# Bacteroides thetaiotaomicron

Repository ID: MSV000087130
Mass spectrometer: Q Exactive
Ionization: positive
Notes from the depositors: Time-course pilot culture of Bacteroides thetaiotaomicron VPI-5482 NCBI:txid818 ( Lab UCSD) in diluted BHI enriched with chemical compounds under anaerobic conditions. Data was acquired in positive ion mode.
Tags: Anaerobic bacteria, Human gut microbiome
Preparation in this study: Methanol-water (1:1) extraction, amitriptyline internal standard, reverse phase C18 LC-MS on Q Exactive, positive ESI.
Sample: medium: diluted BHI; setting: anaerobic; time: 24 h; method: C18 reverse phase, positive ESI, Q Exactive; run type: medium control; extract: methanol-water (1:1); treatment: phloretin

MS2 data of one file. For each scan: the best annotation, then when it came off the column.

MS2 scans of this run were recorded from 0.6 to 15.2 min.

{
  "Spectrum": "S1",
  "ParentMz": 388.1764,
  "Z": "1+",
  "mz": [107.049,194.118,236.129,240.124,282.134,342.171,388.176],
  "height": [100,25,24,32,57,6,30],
  "label": ["C7H7O+","C11H16NO2+","C13H18NO3+","C12H18NO4+","C14H20NO5+","C20H24NO4+","C21H26NO6+ precursor"]
}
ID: Likely formula C21H25NO6 ([M+H]+, ion C21H26NO6+). It comes off at 9.5 min.

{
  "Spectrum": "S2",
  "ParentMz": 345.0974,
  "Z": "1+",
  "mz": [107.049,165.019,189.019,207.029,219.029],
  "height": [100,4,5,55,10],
  "label": ["C7H7O+","C8H5O4+","","C10H7O5+","C11H7O5+"]
}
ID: Ion formula C18H17O7+; adduct and structure open. It comes off at 7.1 min.

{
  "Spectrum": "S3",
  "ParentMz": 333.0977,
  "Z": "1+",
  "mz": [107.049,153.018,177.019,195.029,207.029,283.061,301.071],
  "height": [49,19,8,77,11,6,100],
  "label": ["C7H7O+","C7H5O4+","C9H5O4+","C9H7O5+","C10H7O5+","C16H11O5+","C16H13O6+"]
}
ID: Likely formula C17H16O7 ([M+H]+, ion C17H17O7+). It comes off at 10.1 min.

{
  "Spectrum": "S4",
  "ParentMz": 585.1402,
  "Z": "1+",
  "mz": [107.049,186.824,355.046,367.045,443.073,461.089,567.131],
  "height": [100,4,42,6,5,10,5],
  "label": ["C7H7O+","","C18H11O8+","C19H11O8+","","C25H17O9+","C32H23O10+"]
}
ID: Ion formula C32H25O11+; adduct and structure open. It comes off at 10.8 min.

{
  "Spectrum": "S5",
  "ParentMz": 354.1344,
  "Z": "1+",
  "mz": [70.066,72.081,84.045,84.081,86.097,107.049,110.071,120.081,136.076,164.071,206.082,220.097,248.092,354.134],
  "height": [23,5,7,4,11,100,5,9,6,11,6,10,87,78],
  "label": ["C4H8N+","C4H10N+","C4H6NO+","C5H10N+","C5H12N+","C7H7O+","","C8H10N+","C8H10NO+","C9H10NO2+","C11H12NO3+","C12H14NO3+","C13H14NO4+","C20H20NO5+ precursor"]
}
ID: Tentative composition C20H20NO5+. It comes off at 3.9 min.

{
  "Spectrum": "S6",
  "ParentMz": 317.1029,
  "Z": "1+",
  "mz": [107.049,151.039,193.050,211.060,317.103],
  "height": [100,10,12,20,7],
  "label": ["C7H7O+","C8H7O3+","C10H9O4+","C10H11O5+","C17H17O6+ precursor"]
}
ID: Likely formula C17H16O6 ([M+H]+, ion C17H17O6+). It comes off at 7.7 min.

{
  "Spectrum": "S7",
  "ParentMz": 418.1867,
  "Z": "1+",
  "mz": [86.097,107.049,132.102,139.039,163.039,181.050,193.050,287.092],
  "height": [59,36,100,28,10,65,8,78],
  "label": ["C5H12N+","C7H7O+","C6H14NO2+","C7H7O3+","C9H7O3+","C9H9O4+","C10H9O4+","C16H15O5+"]
}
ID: Ion formula C22H28NO7+; adduct and structure open. It comes off at 6.8 min.
